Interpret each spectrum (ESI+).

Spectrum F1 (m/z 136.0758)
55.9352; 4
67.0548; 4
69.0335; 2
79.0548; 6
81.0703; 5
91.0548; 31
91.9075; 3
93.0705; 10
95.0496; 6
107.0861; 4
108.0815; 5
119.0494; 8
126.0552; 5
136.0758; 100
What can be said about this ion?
Composition C8H10NO+; not identified further. May be an in-source fragment. Observed at 2.9 min.
Peak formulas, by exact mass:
- m/z 136.0758 precursor
- m/z 119.0494 C8H7O+
- m/z 108.0815 C7H10N+
- m/z 95.0496 C6H7O+
- m/z 93.0705 C7H9+
- m/z 91.0548 C7H7+
- m/z 81.0703 C6H9+
- m/z 79.0548 C6H7+
- m/z 69.0335 C4H5O+
- m/z 67.0548 C5H7+

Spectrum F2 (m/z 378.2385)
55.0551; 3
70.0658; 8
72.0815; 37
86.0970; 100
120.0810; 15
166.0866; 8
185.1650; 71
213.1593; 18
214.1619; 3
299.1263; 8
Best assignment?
C20H32N3O4+; most likely C20H31N3O4 as [M+H]+. No structure assigned. Class: Polypeptides. Observed at 3.1 min.
Candidates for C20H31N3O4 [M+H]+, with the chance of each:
- 0.44 Ile-Val-Phe, CCC(C)C(N)C(=O)NC(C(=O)NC(Cc1ccccc1)C(=O)O)C(C)C
- 0.04 Leu-Val-Phe, CC(C)CC(N)C(=O)NC(C(=O)NC(Cc1ccccc1)C(=O)O)C(C)C
- 0.03 Val-Ile-Phe, CCC(C)C(NC(=O)C(N)C(C)C)C(=O)NC(Cc1ccccc1)C(=O)O
- 0.49 other
Peak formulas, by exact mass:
- m/z 213.1593 C11H21N2O2+
- m/z 185.1650 C10H21N2O+
- m/z 166.0866 C9H12NO2+
- m/z 120.0810 C8H10N+
- m/z 86.0970 C5H12N+
- m/z 72.0815 C4H10N+
- m/z 70.0658 C4H8N+

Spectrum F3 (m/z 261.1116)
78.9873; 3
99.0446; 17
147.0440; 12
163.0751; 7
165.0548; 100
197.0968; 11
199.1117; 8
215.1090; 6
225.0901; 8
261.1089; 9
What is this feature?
Composition C15H17O4+; not identified further. Observed at 3.4 min.
Peak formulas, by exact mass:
- m/z 199.1117 C14H15O+
- m/z 197.0968 C14H13O+
- m/z 165.0548 C9H9O3+
- m/z 163.0751 C10H11O2+
- m/z 147.0440 C9H7O2+
- m/z 99.0446 C5H7O2+

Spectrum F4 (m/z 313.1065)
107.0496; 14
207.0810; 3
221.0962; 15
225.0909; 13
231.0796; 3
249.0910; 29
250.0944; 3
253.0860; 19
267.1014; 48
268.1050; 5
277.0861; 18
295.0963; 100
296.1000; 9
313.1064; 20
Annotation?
C18H17O5+; most likely C18H16O5 as [M+H]+. No structure assigned. Observed at 3.4 min.
Peak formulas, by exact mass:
- m/z 313.1064 precursor
- m/z 295.0963 C18H15O4+
- m/z 277.0861 C18H13O3+
- m/z 267.1014 C17H15O3+
- m/z 253.0860 C16H13O3+
- m/z 249.0910 C17H13O2+
- m/z 225.0909 C15H13O2+
- m/z 221.0962 C16H13O+
- m/z 107.0496 C7H7O+

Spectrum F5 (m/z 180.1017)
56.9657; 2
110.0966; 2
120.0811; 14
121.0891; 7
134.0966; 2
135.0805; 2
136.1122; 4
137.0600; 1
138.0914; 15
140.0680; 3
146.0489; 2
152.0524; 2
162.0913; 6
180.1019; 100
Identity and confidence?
Composition C10H14NO2+; not identified further. Observed at 3.4 min.
Peak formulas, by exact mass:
- m/z 180.1019 precursor
- m/z 162.0913 C10H12NO+
- m/z 138.0914 C8H12NO+
- m/z 137.0600 C8H9O2+
- m/z 136.1122 C9H14N+
- m/z 135.0805 C9H11O+
- m/z 134.0966 C9H12N+
- m/z 121.0891 C8H11N+•
- m/z 120.0811 C8H10N+
- m/z 110.0966 C7H12N+

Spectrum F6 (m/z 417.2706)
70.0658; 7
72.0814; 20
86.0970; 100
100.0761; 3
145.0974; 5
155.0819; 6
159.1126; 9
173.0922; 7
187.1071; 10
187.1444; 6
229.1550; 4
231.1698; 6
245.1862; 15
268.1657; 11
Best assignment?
C19H37N4O6+; most likely C19H36N4O6 as [M+H]+. No structure assigned. Class: Polypeptides. Observed at 2.7 min.
Candidates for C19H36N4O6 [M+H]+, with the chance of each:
- 0.07 CCC(C)C(NC(=O)C(CC(C)C)NC(=O)C(NC(=O)C(C)N)C(C)O)C(=O)O (in silico)
- 0.04 CCC(C)C(NC(=O)C(NC(=O)C(C)N)C(C)O)C(=O)NC(CC(C)C)C(=O)O (in silico)
- 0.03 CCC(C)C(NC(=O)C(NC(=O)C(NC(=O)C(C)N)C(C)O)C(C)CC)C(=O)O (in silico)
- 0.86 other
Peak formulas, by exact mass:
- m/z 268.1657 C13H22N3O3+
- m/z 245.1862 C12H25N2O3+
- m/z 231.1698 C11H23N2O3+
- m/z 187.1444 C9H19N2O2+
- m/z 187.1071 C8H15N2O3+
- m/z 173.0922 C7H13N2O3+
- m/z 159.1126 C7H15N2O2+
- m/z 155.0819 C7H11N2O2+
- m/z 145.0974 C6H13N2O2+
- m/z 86.0970 C5H12N+
- m/z 72.0814 C4H10N+
- m/z 70.0658 C4H8N+

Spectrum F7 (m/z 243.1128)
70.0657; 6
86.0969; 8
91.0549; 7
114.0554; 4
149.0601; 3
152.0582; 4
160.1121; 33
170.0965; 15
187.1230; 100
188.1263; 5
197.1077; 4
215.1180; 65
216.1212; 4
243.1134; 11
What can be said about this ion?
Composition C14H15N2O2+; not identified further. Observed at 2.8 min.
Peak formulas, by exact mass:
- m/z 243.1134 precursor
- m/z 215.1180 C13H15N2O+
- m/z 197.1077 C13H13N2+
- m/z 187.1230 C12H15N2+
- m/z 170.0965 C12H12N+
- m/z 160.1121 C11H14N+
- m/z 91.0549 C7H7+
- m/z 70.0657 C4H8N+

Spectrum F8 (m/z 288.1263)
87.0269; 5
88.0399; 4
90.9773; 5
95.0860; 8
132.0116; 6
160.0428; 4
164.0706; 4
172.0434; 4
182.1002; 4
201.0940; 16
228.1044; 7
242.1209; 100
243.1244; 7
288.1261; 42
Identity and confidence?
Composition C13H22NO4S+; not identified further. Class: Carboxylic acids and derivatives. Observed at 3.1 min.
Peak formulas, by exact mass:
- m/z 288.1261 precursor
- m/z 242.1209 C12H20NO2S+
- m/z 201.0940 C10H17O2S+
- m/z 172.0434 C7H10NO2S+
- m/z 164.0706 C9H10NO2+
- m/z 132.0116 C4H6NO2S+
- m/z 95.0860 C7H11+
- m/z 88.0399 C3H6NO2+
- m/z 87.0269 C4H7S+

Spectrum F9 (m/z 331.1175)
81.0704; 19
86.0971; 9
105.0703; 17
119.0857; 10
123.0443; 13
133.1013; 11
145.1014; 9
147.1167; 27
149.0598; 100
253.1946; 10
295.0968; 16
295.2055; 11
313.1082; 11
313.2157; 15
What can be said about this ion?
Best ion formula, uncertain: C18H19O6+. Observed at 3.0 min.
Peak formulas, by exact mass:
- m/z 313.1082 C18H17O5+
- m/z 295.0968 C18H15O4+
- m/z 149.0598 C9H9O2+
- m/z 147.1167 C11H15+
- m/z 145.1014 C11H13+
- m/z 133.1013 C10H13+
- m/z 123.0443 C7H7O2+
- m/z 119.0857 C9H11+
- m/z 105.0703 C8H9+
- m/z 81.0704 C6H9+

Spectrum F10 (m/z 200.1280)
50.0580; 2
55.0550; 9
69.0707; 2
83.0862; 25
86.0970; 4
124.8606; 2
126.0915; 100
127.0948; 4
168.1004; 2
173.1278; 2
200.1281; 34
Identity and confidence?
C10H18NO3+; most likely C10H17NO3 as [M+H]+. No structure assigned. Observed at 3.3 min.
Peak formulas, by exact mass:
- m/z 200.1281 precursor
- m/z 126.0915 C7H12NO+
- m/z 83.0862 C6H11+
- m/z 55.0550 C4H7+

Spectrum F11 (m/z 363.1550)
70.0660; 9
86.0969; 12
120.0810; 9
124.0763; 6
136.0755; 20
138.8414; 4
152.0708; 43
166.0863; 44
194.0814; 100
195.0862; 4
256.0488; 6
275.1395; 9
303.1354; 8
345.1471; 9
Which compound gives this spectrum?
Best ion formula, uncertain: C18H23N2O6+. Observed at 2.9 min.
Peak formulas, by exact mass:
- m/z 275.1395 C15H19N2O3+
- m/z 194.0814 C10H12NO3+
- m/z 166.0863 C9H12NO2+
- m/z 152.0708 C8H10NO2+
- m/z 136.0755 C8H10NO+
- m/z 124.0763 C7H10NO+
- m/z 120.0810 C8H10N+
- m/z 86.0969 C5H12N+
- m/z 70.0660 C4H8N+

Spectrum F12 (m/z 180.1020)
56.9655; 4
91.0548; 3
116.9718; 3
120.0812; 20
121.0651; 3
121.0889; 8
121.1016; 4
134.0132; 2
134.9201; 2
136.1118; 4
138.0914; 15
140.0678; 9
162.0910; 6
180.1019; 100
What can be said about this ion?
Composition C10H14NO2+; not identified further. Observed at 2.9 min.
Peak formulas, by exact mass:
- m/z 180.1019 precursor
- m/z 162.0910 C10H12NO+
- m/z 138.0914 C8H12NO+
- m/z 136.1118 C9H14N+
- m/z 121.1016 C9H13+
- m/z 121.0889 C8H11N+•
- m/z 121.0651 C8H9O+
- m/z 120.0812 C8H10N+
- m/z 91.0548 C7H7+

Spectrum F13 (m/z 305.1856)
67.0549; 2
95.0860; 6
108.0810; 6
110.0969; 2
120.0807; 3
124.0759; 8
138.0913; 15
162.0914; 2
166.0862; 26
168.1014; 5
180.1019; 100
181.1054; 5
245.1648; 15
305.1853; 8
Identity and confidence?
Composition C17H25N2O3+; not identified further. Observed at 3.4 min.
Peak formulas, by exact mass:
- m/z 305.1853 precursor
- m/z 245.1648 C15H21N2O+
- m/z 180.1019 C10H14NO2+
- m/z 168.1014 C9H14NO2+
- m/z 166.0862 C9H12NO2+
- m/z 138.0913 C8H12NO+
- m/z 124.0759 C7H10NO+
- m/z 108.0810 C7H10N+
- m/z 95.0860 C7H11+

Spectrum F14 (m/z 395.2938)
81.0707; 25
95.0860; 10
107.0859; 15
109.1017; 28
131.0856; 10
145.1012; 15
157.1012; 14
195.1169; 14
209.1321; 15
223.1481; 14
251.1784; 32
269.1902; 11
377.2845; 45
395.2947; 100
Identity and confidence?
Composition C27H39O2+; not identified further. Class: Steroids and steroid derivatives. Observed at 3.4 min.
Peak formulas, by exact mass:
- m/z 395.2947 precursor
- m/z 377.2845 C27H37O+
- m/z 269.1902 C19H25O+
- m/z 223.1481 C17H19+
- m/z 209.1321 C16H17+
- m/z 195.1169 C15H15+
- m/z 157.1012 C12H13+
- m/z 145.1012 C11H13+
- m/z 131.0856 C10H11+
- m/z 109.1017 C8H13+
- m/z 107.0859 C8H11+
- m/z 95.0860 C7H11+
- m/z 81.0707 C6H9+

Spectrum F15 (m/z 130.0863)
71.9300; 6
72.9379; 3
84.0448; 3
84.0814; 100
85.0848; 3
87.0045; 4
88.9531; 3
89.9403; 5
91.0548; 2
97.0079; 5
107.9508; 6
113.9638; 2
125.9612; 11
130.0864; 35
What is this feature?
C6H12NO2+; most likely C6H11NO2 as [M+H]+. No structure assigned. Class: Carboxylic acids and derivatives. Observed at 3.1 min.
Candidates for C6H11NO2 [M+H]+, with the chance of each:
- 0.37 Pipecolic acid, O=C(O)C1CCCCN1
- 0.04 N-Methyl-L-proline, CN1CCCC1C(=O)O
- 0.59 other
Peak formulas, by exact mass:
- m/z 130.0864 precursor
- m/z 84.0814 C5H10N+

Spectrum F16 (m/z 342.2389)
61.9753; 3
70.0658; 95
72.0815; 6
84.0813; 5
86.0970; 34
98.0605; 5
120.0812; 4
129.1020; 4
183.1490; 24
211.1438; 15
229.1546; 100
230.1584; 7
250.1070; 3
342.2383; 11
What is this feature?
Neutral formula C17H31N3O4 ([M+H]+); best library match diprotin A, SMILES CCC(C)C(N)C(=O)N1CCCC1C(=O)NC(C(=O)O)C(C)CC. Regioisomers cannot be ruled out by MS2. Belongs to Organic acids and derivatives / Carboxylic acids and derivatives. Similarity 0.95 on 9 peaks. Observed at 2.7 min.
Peak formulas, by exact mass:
- m/z 342.2383 precursor
- m/z 229.1546 C11H21N2O3+
- m/z 211.1438 C11H19N2O2+
- m/z 183.1490 C10H19N2O+
- m/z 129.1020 C6H13N2O+
- m/z 98.0605 C5H8NO+
- m/z 86.0970 C5H12N+
- m/z 84.0813 C5H10N+
- m/z 72.0815 C4H10N+
- m/z 70.0658 C4H8N+

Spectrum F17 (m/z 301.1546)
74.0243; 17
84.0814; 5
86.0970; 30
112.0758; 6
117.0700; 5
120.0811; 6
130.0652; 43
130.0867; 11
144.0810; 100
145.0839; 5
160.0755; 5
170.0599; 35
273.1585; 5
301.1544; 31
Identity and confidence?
Composition C17H21N2O3+; not identified further. Observed at 3.0 min.
Peak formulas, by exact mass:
- m/z 301.1544 precursor
- m/z 170.0599 C11H8NO+
- m/z 160.0755 C10H10NO+
- m/z 144.0810 C10H10N+
- m/z 130.0867 C6H12NO2+
- m/z 130.0652 C9H8N+
- m/z 120.0811 C8H10N+
- m/z 117.0700 C9H9+
- m/z 112.0758 C6H10NO+
- m/z 86.0970 C5H12N+
- m/z 84.0814 C5H10N+
- m/z 74.0243 C2H4NO2+

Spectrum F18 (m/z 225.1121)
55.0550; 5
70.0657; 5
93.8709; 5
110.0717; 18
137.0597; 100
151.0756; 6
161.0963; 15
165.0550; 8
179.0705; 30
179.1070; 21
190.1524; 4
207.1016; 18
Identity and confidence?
C12H17O4+; most likely C12H16O4 as [M+H]+. No structure assigned. Observed at 3.3 min.
Peak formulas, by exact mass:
- m/z 207.1016 C12H15O3+
- m/z 179.1070 C11H15O2+
- m/z 179.0705 C10H11O3+
- m/z 165.0550 C9H9O3+
- m/z 161.0963 C11H13O+
- m/z 151.0756 C9H11O2+
- m/z 137.0597 C8H9O2+
- m/z 55.0550 C4H7+

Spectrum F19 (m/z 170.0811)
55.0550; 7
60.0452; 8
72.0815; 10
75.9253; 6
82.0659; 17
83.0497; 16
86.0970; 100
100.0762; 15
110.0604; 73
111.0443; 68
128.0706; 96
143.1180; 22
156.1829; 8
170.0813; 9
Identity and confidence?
Composition C8H12NO3+; not identified further. Observed at 2.7 min.
Peak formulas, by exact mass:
- m/z 170.0813 precursor
- m/z 128.0706 C6H10NO2+
- m/z 111.0443 C6H7O2+
- m/z 110.0604 C6H8NO+
- m/z 100.0762 C5H10NO+
- m/z 86.0970 C5H12N+
- m/z 83.0497 C5H7O+
- m/z 82.0659 C5H8N+
- m/z 72.0815 C4H10N+
- m/z 60.0452 C2H6NO+
- m/z 55.0550 C4H7+

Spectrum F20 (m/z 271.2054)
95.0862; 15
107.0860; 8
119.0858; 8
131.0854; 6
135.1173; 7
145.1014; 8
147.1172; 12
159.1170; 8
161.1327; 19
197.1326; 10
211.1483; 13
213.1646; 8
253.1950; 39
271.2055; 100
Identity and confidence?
Composition C19H27O+; not identified further. Observed at 3.1 min.
Candidates, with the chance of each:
- 0.30 Dehydroepiandrosterone, CC12CCC3C(CC=C4CC(O)CCC43C)C1CCC2=O as [M+H-H2O]+
- 0.07 CC12CCCC=C1CCC1C2=CCC2(C)C(=O)CCC12 as [M+H]+
- 0.05 CC12CCC3C(C(O)C=C4CCCCC43C)C1CCC2=O as [M+H-H2O]+
- 0.04 CC12CCC3C(CC=C4CCCC(O)C43C)C1CCC2=O as [M+H-H2O]+
- 0.03 CC12CCC3C(CC=C4CCC(O)CC43C)C1CCC2=O as [M+H-H2O]+
- 0.51 other
Peak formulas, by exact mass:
- m/z 271.2055 precursor
- m/z 253.1950 C19H25+
- m/z 213.1646 C16H21+
- m/z 211.1483 C16H19+
- m/z 197.1326 C15H17+
- m/z 161.1327 C12H17+
- m/z 159.1170 C12H15+
- m/z 147.1172 C11H15+
- m/z 145.1014 C11H13+
- m/z 135.1173 C10H15+
- m/z 131.0854 C10H11+
- m/z 119.0858 C9H11+
- m/z 107.0860 C8H11+
- m/z 95.0862 C7H11+

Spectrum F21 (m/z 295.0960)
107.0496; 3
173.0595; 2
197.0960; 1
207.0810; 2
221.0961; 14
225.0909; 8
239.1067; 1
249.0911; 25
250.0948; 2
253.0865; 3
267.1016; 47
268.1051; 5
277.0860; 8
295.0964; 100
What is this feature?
Composition C18H15O4+; not identified further. Observed at 3.4 min.
Peak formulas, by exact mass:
- m/z 295.0964 precursor
- m/z 277.0860 C18H13O3+
- m/z 267.1016 C17H15O3+
- m/z 253.0865 C16H13O3+
- m/z 249.0911 C17H13O2+
- m/z 225.0909 C15H13O2+
- m/z 221.0961 C16H13O+
- m/z 207.0810 C15H11O+
- m/z 107.0496 C7H7O+

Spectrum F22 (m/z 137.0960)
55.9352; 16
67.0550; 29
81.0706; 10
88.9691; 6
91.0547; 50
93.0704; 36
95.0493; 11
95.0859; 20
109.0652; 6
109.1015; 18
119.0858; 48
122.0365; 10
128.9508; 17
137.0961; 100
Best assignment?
Composition C9H13O+; not identified further. Observed at 3.5 min.
Peak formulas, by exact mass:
- m/z 137.0961 precursor
- m/z 119.0858 C9H11+
- m/z 109.1015 C8H13+
- m/z 109.0652 C7H9O+
- m/z 95.0859 C7H11+
- m/z 95.0493 C6H7O+
- m/z 93.0704 C7H9+
- m/z 91.0547 C7H7+
- m/z 81.0706 C6H9+
- m/z 67.0550 C5H7+

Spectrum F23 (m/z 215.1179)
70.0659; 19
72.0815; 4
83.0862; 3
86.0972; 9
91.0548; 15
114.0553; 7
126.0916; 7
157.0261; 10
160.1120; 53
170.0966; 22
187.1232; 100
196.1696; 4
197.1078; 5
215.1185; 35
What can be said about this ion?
Composition C13H15N2O+; not identified further. Observed at 2.8 min.
Peak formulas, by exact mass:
- m/z 215.1185 precursor
- m/z 197.1078 C13H13N2+
- m/z 187.1232 C12H15N2+
- m/z 170.0966 C12H12N+
- m/z 160.1120 C11H14N+
- m/z 126.0916 C7H12NO+
- m/z 91.0548 C7H7+
- m/z 72.0815 C4H10N+
- m/z 70.0659 C4H8N+

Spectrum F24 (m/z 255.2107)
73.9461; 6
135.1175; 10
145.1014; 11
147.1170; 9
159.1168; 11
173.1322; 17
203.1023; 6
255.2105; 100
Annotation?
Composition C19H27+; not identified further. Observed at 2.9 min.
Peak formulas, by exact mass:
- m/z 255.2105 precursor
- m/z 173.1322 C13H17+
- m/z 159.1168 C12H15+
- m/z 147.1170 C11H15+
- m/z 145.1014 C11H13+
- m/z 135.1175 C10H15+

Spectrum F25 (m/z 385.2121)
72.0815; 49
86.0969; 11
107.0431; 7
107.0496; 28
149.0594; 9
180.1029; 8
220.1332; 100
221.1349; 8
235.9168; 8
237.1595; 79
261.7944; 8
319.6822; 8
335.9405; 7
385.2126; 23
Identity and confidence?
Composition C22H29N2O4+; not identified further. Observed at 3.2 min.
Peak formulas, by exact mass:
- m/z 385.2126 precursor
- m/z 237.1595 C13H21N2O2+
- m/z 220.1332 C13H18NO2+
- m/z 180.1029 C10H14NO2+
- m/z 149.0594 C9H9O2+
- m/z 107.0496 C7H7O+
- m/z 86.0969 C5H12N+
- m/z 72.0815 C4H10N+

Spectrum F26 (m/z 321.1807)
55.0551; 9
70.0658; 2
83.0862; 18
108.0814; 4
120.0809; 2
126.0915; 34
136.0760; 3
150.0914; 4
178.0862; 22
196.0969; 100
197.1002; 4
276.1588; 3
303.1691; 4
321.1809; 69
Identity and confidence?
Best ion formula, uncertain: C17H25N2O4+. Observed at 3.1 min.
Peak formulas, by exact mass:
- m/z 321.1809 precursor
- m/z 196.0969 C10H14NO3+
- m/z 178.0862 C10H12NO2+
- m/z 126.0915 C7H12NO+
- m/z 83.0862 C6H11+
- m/z 55.0551 C4H7+

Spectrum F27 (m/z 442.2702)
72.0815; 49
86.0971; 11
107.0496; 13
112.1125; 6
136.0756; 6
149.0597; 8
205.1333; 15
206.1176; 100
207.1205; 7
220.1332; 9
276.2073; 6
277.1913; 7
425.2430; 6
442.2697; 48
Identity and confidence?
C25H36N3O4+; most likely C25H35N3O4 as [M+H]+. No structure assigned. Class: Phenols. Observed at 2.8 min.
Candidates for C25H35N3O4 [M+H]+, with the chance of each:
- 0.17 NCCCCN(CCCNC(=O)CCc1ccc(O)cc1)C(=O)CCc1ccc(O)cc1 (in silico)
- 0.03 O=C(CCc1ccc(O)cc1)NCCCCNCCCNC(=O)CCc1ccc(O)cc1 (in silico)
- 0.80 other
Peak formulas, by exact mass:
- m/z 442.2697 precursor
- m/z 425.2430 C25H33N2O4+
- m/z 277.1913 C16H25N2O2+
- m/z 276.2073 C16H26N3O+
- m/z 220.1332 C13H18NO2+
- m/z 206.1176 C12H16NO2+
- m/z 205.1333 C12H17N2O+
- m/z 149.0597 C9H9O2+
- m/z 136.0756 C8H10NO+
- m/z 112.1125 C7H14N+
- m/z 107.0496 C7H7O+
- m/z 86.0971 C5H12N+
- m/z 72.0815 C4H10N+

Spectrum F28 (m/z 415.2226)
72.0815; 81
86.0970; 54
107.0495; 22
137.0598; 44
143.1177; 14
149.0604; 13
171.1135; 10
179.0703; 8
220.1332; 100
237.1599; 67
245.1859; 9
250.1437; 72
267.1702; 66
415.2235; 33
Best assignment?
C23H31N2O5+; most likely C23H30N2O5 as [M+H]+. No structure assigned. Class: Phenols. Observed at 3.3 min.
Candidates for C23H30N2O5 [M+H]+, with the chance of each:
- 0.21 COc1cc(CCC(=O)NCCCCNC(=O)CCc2ccc(O)cc2)ccc1O (in silico)
- 0.79 other
Peak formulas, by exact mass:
- m/z 415.2235 precursor
- m/z 267.1702 C14H23N2O3+
- m/z 250.1437 C14H20NO3+
- m/z 245.1859 C12H25N2O3+
- m/z 237.1599 C13H21N2O2+
- m/z 220.1332 C13H18NO2+
- m/z 179.0703 C10H11O3+
- m/z 171.1135 C8H15N2O2+
- m/z 149.0604 C9H9O2+
- m/z 143.1177 C7H15N2O+
- m/z 137.0598 C8H9O2+
- m/z 107.0495 C7H7O+
- m/z 86.0970 C5H12N+
- m/z 72.0815 C4H10N+

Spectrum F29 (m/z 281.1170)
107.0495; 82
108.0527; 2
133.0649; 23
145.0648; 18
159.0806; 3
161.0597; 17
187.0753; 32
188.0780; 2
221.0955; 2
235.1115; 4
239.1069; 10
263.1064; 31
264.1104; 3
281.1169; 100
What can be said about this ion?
Composition C18H17O3+; not identified further. Observed at 3.3 min.
Peak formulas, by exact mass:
- m/z 281.1169 precursor
- m/z 263.1064 C18H15O2+
- m/z 239.1069 C16H15O2+
- m/z 235.1115 C17H15O+
- m/z 187.0753 C12H11O2+
- m/z 161.0597 C10H9O2+
- m/z 145.0648 C10H9O+
- m/z 133.0649 C9H9O+
- m/z 107.0495 C7H7O+

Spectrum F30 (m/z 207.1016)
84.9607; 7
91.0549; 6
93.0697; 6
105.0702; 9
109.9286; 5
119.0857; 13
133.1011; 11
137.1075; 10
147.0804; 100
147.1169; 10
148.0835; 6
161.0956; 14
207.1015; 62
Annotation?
Composition C12H15O3+; not identified further. Observed at 3.0 min.
Peak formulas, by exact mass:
- m/z 207.1015 precursor
- m/z 161.0956 C11H13O+
- m/z 147.0804 C10H11O+
- m/z 133.1011 C10H13+
- m/z 119.0857 C9H11+
- m/z 105.0702 C8H9+
- m/z 93.0697 C7H9+
- m/z 91.0549 C7H7+

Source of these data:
Organism or sample type: Rattus norvegicus
Acquired on: Q Exactive
This injection: material: feces; treatment: control diet; extract: methanol-water methanol-water (1:1); method: C18 reverse phase, positive mode, Q Exactive; time: time point 4; sleep: sleep deprivation; latitude and longitude as deposited: 42.06 N, 87.67 W; strain: Sprague Dawley
Study: ONR Primary - Stool and Plasma
